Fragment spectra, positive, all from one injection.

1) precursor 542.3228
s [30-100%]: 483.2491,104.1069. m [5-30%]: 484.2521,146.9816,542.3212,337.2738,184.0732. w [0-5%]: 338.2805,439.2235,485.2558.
C26H50NNaO7P+; most likely C26H50NO7P as [M+Na]+. No structure assigned. Estimated probability 0.99. Elutes at 410 s.
Peaks:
104.1069 = C5H14NO+
146.9816 = C2H5NaO4P+
337.2738 = C21H37O3+
439.2235 = C21H37NaO6P+
483.2491 = C23H41NaO7P+ loss of C3H9N
542.3212 = C26H50NNaO7P+ (precursor)

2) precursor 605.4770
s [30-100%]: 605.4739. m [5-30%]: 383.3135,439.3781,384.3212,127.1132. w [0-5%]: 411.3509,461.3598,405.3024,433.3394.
C35H66NaO6+; most likely C35H66O6 as [M+Na]+. No structure assigned. Estimated probability 0.97. Elutes at 734 s.
Peaks:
439.3781 = C27H51O4+
461.3598 = C27H50NaO4+
605.4739 = C35H66NaO6+ (precursor)

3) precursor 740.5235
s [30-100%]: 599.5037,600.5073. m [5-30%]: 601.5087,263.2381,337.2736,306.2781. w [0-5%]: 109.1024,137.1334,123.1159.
Level 3: PE 36:4 | C41H74NO8P | [M+H]+. Elutes at 658 s.
Peaks:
263.2381 = C18H31O+
306.2781 = C20H36NO+
337.2736 = C21H37O3+
599.5037 = C39H67O4+

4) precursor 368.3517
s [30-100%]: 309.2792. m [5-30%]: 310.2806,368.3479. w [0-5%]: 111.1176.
Ion formula C23H46NO2+; adduct and structure open. Estimated probability 0.92. Elutes at 472 s.
Peaks:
309.2792 = C20H37O2+ loss of C3H9N
368.3479 = C23H46NO2+ (precursor)

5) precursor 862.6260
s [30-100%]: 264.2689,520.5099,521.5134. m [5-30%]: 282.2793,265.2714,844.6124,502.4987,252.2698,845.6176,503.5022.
C46H87NO13, seen as [M+H]+: Hex2Cer 18:1;O2/16:0. Elutes at 605 s.
Peaks:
252.2698 = C17H34N+
264.2689 = C18H34N+
282.2793 = C18H36NO+
502.4987 = C34H64NO+
520.5099 = C34H66NO2+
844.6124 = C46H86NO12+ loss of H2O
845.6176 = C46H87NO12+•

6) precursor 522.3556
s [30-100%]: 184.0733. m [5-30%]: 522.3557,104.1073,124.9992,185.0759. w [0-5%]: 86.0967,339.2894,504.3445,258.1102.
Lipid: LPC 18:1 (C26H52NO7P, [M+H]+). Elutes at 433 s.
Peaks:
86.0967 = C5H12N+
104.1073 = C5H14NO+
124.9992 = C2H6O4P+
184.0733 = C5H15NO4P+
339.2894 = C21H39O3+
504.3445 = C26H51NO6P+ loss of H2O
522.3557 = C26H53NO7P+ (precursor)

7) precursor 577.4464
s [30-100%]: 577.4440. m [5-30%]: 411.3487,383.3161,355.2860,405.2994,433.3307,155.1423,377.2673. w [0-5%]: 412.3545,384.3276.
C33H62NaO6+; most likely C33H62O6 as [M+Na]+. No structure assigned. Likely class: Glycerolipids. Estimated probability 0.96. Elutes at 698 s.
Peaks:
155.1423 = C10H19O+
355.2860 = C21H39O4+
377.2673 = C21H38NaO4+
383.3161 = C23H43O4+
405.2994 = C23H42NaO4+
411.3487 = C25H47O4+
433.3307 = C25H46NaO4+
577.4440 = C33H62NaO6+ (precursor)

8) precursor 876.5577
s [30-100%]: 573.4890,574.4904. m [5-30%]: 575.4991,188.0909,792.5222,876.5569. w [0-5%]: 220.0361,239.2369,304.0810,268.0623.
Unassigned. Elutes at 611 s.

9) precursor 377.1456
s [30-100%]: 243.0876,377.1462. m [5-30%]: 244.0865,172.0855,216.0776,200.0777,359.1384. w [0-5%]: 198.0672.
[M+H]+, C17H20N4O6, Cc1cc2nc3c(=O)[nH]c(=O)nc-3n(CC(O)C(O)C(O)CO)c2cc1C, Riboflavin [level 2]. Elutes at 195 s.
Peaks:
243.0876 = C12H11N4O2+ from *n1c2nc(=O)[nH]c(=O)c-2nc2cc(C)c(C)cc21
377.1462 = C17H21N4O6+ (precursor)

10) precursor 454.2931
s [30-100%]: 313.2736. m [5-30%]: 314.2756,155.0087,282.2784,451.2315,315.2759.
LPE 16:0, C21H44NO7P, [M+H]+; lysophosphatidylethanolamine by its class-specific fragments. Elutes at 419 s.
Peaks:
282.2784 = C18H36NO+
313.2736 = C19H37O3+

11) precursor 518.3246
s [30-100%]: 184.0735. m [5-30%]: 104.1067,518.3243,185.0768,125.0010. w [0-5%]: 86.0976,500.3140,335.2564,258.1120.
LPC 18:3, C26H48NO7P, [M+H]+; lysophosphatidylcholine by its class-specific fragments. Double-bond position and branching are not determined. Elutes at 392 s.
Peaks:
104.1067 = C5H14NO+
184.0735 = C5H15NO4P+
518.3243 = C26H49NO7P+ (precursor)

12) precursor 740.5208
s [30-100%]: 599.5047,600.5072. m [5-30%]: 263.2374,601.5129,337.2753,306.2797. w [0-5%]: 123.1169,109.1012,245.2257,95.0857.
phosphatidylethanolamine; PE 36:4; C41H74NO8P; [M+H]+. Elutes at 654 s.
Peaks:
123.1169 = C9H15+
263.2374 = C18H31O+
306.2797 = C20H36NO+
337.2753 = C21H37O3+
599.5047 = C39H67O4+

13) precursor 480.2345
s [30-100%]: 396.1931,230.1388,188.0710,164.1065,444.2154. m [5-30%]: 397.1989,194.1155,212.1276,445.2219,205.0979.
C23H34N3O8+; most likely C23H33N3O8 as [M+H]+. No structure assigned. Estimated probability 0.93. Elutes at 211 s.
Peaks:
164.1065 = C10H14NO+
188.0710 = C11H10NO2+
205.0979 = C11H13N2O2+
212.1276 = C11H18NO3+
230.1388 = C11H20NO4+
396.1931 = C22H26N3O4+ loss of CH8O4
445.2219 = C23H31N3O6+•
Ranked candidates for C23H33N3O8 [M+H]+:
CC(C)CC(NCC(=O)C(O)C(O)C(O)CO)C(=O)NC(Cc1c[nH]c2ccccc12)C(=O)O (in silico), p=0.15
CCC(C)C(NCC(=O)C(O)C(O)C(O)CO)C(=O)NC(Cc1c[nH]c2ccccc12)C(=O)O (in silico), p=0.04
other, p=0.81

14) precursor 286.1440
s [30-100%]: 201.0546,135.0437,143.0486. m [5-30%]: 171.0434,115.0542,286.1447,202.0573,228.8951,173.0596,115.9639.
C17H19NO3, [M+H]+: Piperine or an isomer (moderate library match). C(C=CC(=O)N1CCCCC1)=Cc1ccc2c(c1)OCO2. Elutes at 662 s.
Peaks:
115.0542 = C9H7+
135.0437 = C8H7O2+
143.0486 = C10H7O+
171.0434 = C11H7O2+
173.0596 = C11H9O2+
201.0546 = C12H9O3+ loss of C5H11N
286.1447 = C17H20NO3+ (precursor)

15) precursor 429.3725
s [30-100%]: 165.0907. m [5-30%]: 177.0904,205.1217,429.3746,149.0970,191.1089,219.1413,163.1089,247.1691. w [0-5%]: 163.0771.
Ion formula C29H49O2+; adduct and structure open. Estimated probability 0.98. Elutes at 572 s.
Peaks:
149.0970 = C10H13O+
165.0907 = C10H13O2+
177.0904 = C11H13O2+
205.1217 = C13H17O2+
247.1691 = C16H23O2+
429.3746 = C29H49O2+ (precursor)
Ranked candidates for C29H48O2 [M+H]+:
Cc1c(C)c2c(c(C)c1O)CCC(C)(C=CCC(C)CCCC(C)CCCC(C)C)O2, p=0.26
other, p=0.74

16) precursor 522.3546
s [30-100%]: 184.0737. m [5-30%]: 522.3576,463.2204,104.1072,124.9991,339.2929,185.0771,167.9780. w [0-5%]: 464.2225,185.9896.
LPC 18:1, C26H52NO7P, [M+H]+; lysophosphatidylcholine by its class-specific fragments. Elutes at 428 s.
Peaks:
104.1072 = C5H14NO+
124.9991 = C2H6O4P+
184.0737 = C5H15NO4P+
522.3576 = C26H53NO7P+ (precursor)

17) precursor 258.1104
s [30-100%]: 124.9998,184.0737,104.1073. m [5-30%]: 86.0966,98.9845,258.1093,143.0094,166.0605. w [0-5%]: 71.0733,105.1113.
Putatively Glycero-3-phosphocholine (C8H20NO6P, [M+H]+): C[N+](C)(C)CCOP(=O)([O-])OCC(O)CO. Elutes at 19 s.
Peaks:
86.0966 = C5H12N+
98.9845 = H4O4P+
104.1073 = C5H14NO+ choline
124.9998 = C2H6O4P+
184.0737 = C5H15NO4P+ phosphocholine head group
258.1093 = C8H21NO6P+ (precursor)

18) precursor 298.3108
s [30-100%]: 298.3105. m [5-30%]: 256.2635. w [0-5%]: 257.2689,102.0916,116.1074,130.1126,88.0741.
C19H40NO+; most likely C19H39NO as [M+H]+. No structure assigned. Estimated probability 0.91. Elutes at 555 s.
Peaks:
102.0916 = C5H12NO+
116.1074 = C6H14NO+
256.2635 = C16H34NO+ loss of C3H6
298.3105 = C19H40NO+ (precursor)

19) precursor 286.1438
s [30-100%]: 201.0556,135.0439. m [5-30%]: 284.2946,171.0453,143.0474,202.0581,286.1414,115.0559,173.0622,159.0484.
Level 2: Piperine | C17H19NO3 | [M+H]+ | O=C(C=CC=Cc1ccc2c(c1)OCO2)N1CCCCC1. Elutes at 546 s.
Peaks:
135.0439 = C8H7O2+
201.0556 = C12H9O3+ from *C(=O)C=CC=Cc1ccc2c(c1)OCO2
286.1414 = C17H20NO3+ (precursor)

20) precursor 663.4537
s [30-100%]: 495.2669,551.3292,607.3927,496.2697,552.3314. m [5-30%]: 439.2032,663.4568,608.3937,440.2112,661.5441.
Putatively Tris(2,4-di-tert-butylphenyl)phosphate (C42H63O4P, [M+H]+): CC(C)(C)c1ccc(OP(=O)(Oc2ccc(C(C)(C)C)cc2C(C)(C)C)Oc2ccc(C(C)(C)C)cc2C(C)(C)C)c(C(C)(C)C)c1. Elutes at 706 s.
Peaks:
439.2032 = C26H32O4P+
495.2669 = C30H40O4P+
551.3292 = C34H48O4P+
607.3927 = C38H56O4P+ loss of C4H8
663.4568 = C42H64O4P+ (precursor)

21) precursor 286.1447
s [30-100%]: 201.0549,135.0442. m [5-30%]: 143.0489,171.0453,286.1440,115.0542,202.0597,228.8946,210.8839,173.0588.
Ion formula C17H20NO3+; adduct and structure open. Estimated probability 1.00. Elutes at 661 s.
Peaks:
115.0542 = C9H7+
135.0442 = C8H7O2+
143.0489 = C10H7O+
173.0588 = C11H9O2+
201.0549 = C12H9O3+ loss of C5H11N
286.1440 = C17H20NO3+ (precursor)

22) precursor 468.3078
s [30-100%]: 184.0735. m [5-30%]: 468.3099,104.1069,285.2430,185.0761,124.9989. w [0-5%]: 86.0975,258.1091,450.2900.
lysophosphatidylcholine; LPC 14:0; C22H46NO7P; [M+H]+. Elutes at 384 s.
Peaks:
104.1069 = C5H14NO+
124.9989 = C2H6O4P+
184.0735 = C5H15NO4P+
285.2430 = C17H33O3+
468.3099 = C22H47NO7P+ (precursor)

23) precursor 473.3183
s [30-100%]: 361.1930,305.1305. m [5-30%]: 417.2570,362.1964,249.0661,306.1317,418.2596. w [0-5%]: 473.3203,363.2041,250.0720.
C29H46O3P+; most likely C29H45O3P as [M+H]+. No structure assigned. Estimated probability 0.94. Elutes at 587 s.
Peaks:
249.0661 = C13H14O3P+
305.1305 = C17H22O3P+
361.1930 = C21H30O3P+
417.2570 = C25H38O3P+ loss of C4H8
473.3203 = C29H46O3P+ (precursor)
Ranked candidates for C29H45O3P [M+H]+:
CC(C)(C)c1ccc(OP(C)(=O)Oc2ccc(C(C)(C)C)cc2C(C)(C)C)c(C(C)(C)C)c1, p=0.25
bis(2,4-ditert-butylphenyl) methyl phosphite, COP(Oc1ccc(C(C)(C)C)cc1C(C)(C)C)Oc1ccc(C(C)(C)C)cc1C(C)(C)C, p=0.14
Cc1cc(C(C)(C)C)c(OP(O)Oc2ccc(C(C)(C)C)cc2C(C)(C)C)c(C(C)(C)C)c1, p=0.11
other, p=0.50

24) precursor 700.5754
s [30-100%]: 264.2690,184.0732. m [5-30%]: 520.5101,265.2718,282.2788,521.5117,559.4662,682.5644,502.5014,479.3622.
Head-group and chain ions give hexosylceramide: HexCer 18:1;O2/16:0, C40H77NO8, [M+H]+. Elutes at 623 s.
Peaks:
264.2690 = C18H34N+
282.2788 = C18H36NO+
520.5101 = C34H66NO2+
682.5644 = C40H76NO7+ loss of H2O

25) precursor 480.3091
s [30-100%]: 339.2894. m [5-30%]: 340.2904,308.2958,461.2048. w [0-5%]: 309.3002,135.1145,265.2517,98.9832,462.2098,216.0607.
Level 3: LPE 18:1 | C23H46NO7P | [M+H]+. Elutes at 430 s.
Peaks:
308.2958 = C20H38NO+
339.2894 = C21H39O3+

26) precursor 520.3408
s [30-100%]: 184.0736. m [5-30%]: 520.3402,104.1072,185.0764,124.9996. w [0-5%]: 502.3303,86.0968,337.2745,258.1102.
Level 3: LPC 18:2 | C26H50NO7P | [M+H]+. Elutes at 408 s.
Peaks:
104.1072 = C5H14NO+
124.9996 = C2H6O4P+
184.0736 = C5H15NO4P+
502.3303 = C26H49NO6P+ loss of H2O
520.3402 = C26H51NO7P+ (precursor)

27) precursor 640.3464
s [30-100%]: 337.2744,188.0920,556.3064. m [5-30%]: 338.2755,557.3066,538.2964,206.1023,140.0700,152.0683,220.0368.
C29H55NO12P+; most likely C29H54NO12P as [M+H]+. No structure assigned. Estimated probability 0.98. Elutes at 398 s.
Peaks:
140.0700 = C7H10NO2+
188.0920 = C8H14NO4+
206.1023 = C8H16NO5+
220.0368 = C7H11NO5P+
337.2744 = C21H37O3+
538.2964 = C21H49NO12P+
557.3066 = C25H50O11P+ loss of C4H5NO
Ranked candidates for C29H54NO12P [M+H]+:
CCCCCC=CCC=CCCCCCCCC(=O)OCC(O)COP(=O)(O)OCCNCC1(O)OCC(O)C(O)C1O, p=0.44
CCCCCC=CCC=CCCCCCCCC(=O)OC(CO)COP(=O)(O)OCCNCC1(O)OCC(O)C(O)C1O, p=0.27
Hexosyl LPE 18:2, CCCCCC=CCC=CCCCCCCCC(=O)OC(CO)COP(=O)(O)OCCNC1OC(CO)C(O)C(O)C1O, p=0.06
other, p=0.23

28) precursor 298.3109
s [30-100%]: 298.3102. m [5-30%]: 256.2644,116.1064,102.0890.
C19H40NO+; most likely C19H39NO as [M+H]+. No structure assigned. Estimated probability 0.99. Elutes at 557 s.
Peaks:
116.1064 = C6H14NO+
256.2644 = C16H34NO+ loss of C3H6
298.3102 = C19H40NO+ (precursor)

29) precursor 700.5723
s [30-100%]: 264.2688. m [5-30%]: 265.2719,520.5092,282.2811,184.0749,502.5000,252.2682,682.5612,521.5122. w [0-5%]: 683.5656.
Level 3: HexCer 18:1;O2/16:0 | C40H77NO8 | [M+H]+. Elutes at 628 s.
Peaks:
252.2682 = C17H34N+
264.2688 = C18H34N+
502.5000 = C34H64NO+
520.5092 = C34H66NO2+
682.5612 = C40H76NO7+ loss of H2O

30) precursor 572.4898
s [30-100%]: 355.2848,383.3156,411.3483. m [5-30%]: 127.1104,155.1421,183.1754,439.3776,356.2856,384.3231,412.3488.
[M+NH4]+ of TG 30:0, C33H62O6 (rule-based lipid annotation). Elutes at 701 s.
Peaks:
155.1421 = C10H19O+
355.2848 = C21H39O4+
383.3156 = C23H43O4+
411.3483 = C25H47O4+
439.3776 = C27H51O4+

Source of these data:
Source given for the study: food metagenome
Mass spectrometer: maXis
Preparation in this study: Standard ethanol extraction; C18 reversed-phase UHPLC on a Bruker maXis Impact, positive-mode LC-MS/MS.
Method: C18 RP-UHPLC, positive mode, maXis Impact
Extract: ethanol
Title: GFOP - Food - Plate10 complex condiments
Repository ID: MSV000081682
